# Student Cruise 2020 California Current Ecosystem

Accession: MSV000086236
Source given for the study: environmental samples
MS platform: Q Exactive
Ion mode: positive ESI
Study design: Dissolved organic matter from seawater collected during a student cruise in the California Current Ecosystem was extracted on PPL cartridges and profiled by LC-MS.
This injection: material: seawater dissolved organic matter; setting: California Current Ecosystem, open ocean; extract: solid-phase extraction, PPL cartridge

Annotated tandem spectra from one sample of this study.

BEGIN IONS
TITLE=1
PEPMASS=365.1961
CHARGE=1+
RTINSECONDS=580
107.0859 20 C8H11+
119.0856 25 C9H11+
121.1015 22 C9H13+
133.1014 22 C10H13+
145.1015 25 C11H13+
157.1013 30 C12H13+
159.1166 21 C12H15+
171.1170 32 C13H15+
173.0962 22 C12H13O+
185.0964 22 C13H13O+
185.1322 39 C14H17+
199.1114 27 C14H15O+
199.1485 27 C15H19+
203.1064 20 C13H15O2+
213.0921 21
213.1276 39 C15H17O+
217.1225 25 C14H17O2+
227.1082 24
227.1435 45 C16H19O+
231.1022 23 C14H15O3+
231.1377 28 C15H19O2+
241.1227 24
241.1577 22
245.1173 37 C15H17O3+
245.1544 31 C16H21O2+
255.1379 45 C17H19O2+
259.1700 34 C17H23O2+
269.1541 32 C18H21O2+
273.1127 23
273.1490 42 C17H21O3+
287.1647 65 C18H23O3+
301.1433 23 C18H21O4+
305.1757 50 C18H25O4+
315.1597 39 C19H23O4+
319.1907 100 C19H27O4+
333.1698 50 C19H25O5+
END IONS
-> Ion C20H29O6+, likely [M+H]+ of C20H28O6; structure open.

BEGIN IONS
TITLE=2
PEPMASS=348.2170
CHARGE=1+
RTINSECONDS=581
81.0705 5 C6H9+
83.0498 20 C5H7O+
93.0705 4 C7H9+
95.0862 5 C7H11+
97.0653 12 C6H9O+
101.0601 26 C5H9O2+
105.0704 4 C8H9+
107.0859 6 C8H11+
111.0444 100 C6H7O2+
115.0757 41 C6H11O2+
129.0548 63 C6H9O3+
135.1169 25 C10H15+
143.0703 47 C7H11O3+
147.0652 21 C6H11O4+
153.1274 41 C10H17O+
161.0809 52 C7H13O4+
171.1381 10 C10H19O2+
185.1536 20 C11H21O2+
203.1639 3
220.1332 4 C13H18NO2+
267.1748 4 C19H23O+
281.1750 18 C16H25O4+
285.1854 5 C19H25O2+
299.1869 11
313.1774 4
313.2028 6
320.2216 3
331.1871 4
331.2121 9
348.2175 53 precursor
END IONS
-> Ion formula C20H30NO4+; adduct and structure open.

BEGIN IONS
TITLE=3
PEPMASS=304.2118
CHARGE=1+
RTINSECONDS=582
79.0548 4
81.0704 11 C6H9+
83.0498 3
95.0860 9 C7H11+
107.0858 6 C8H11+
109.1015 4 C8H13+
111.0444 18 C6H7O2+
123.1173 6 C9H15+
135.1174 3
145.1013 6 C11H13+
149.1326 7 C11H17+
159.1169 8 C12H15+
167.1431 37 C11H19O+
169.1016 5
177.1274 9 C12H17O+
187.1120 8 C13H15O+
195.1380 20 C12H19O2+
205.1225 22 C13H17O2+
209.1332 5
213.1269 3
223.1327 38 C13H19O3+
227.1071 8
227.1429 7
229.1219 3
241.1432 100 C13H21O4+
244.1048 3
244.1409 4
255.1029 3
255.1593 30 C14H23O4+
258.1570 3
268.3005 10
269.1535 10
272.1338 4
286.1519 3
286.1883 5
287.1639 7
END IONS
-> Ion C15H30NO5+, likely [M+NH4]+ of C15H26O5; structure open.
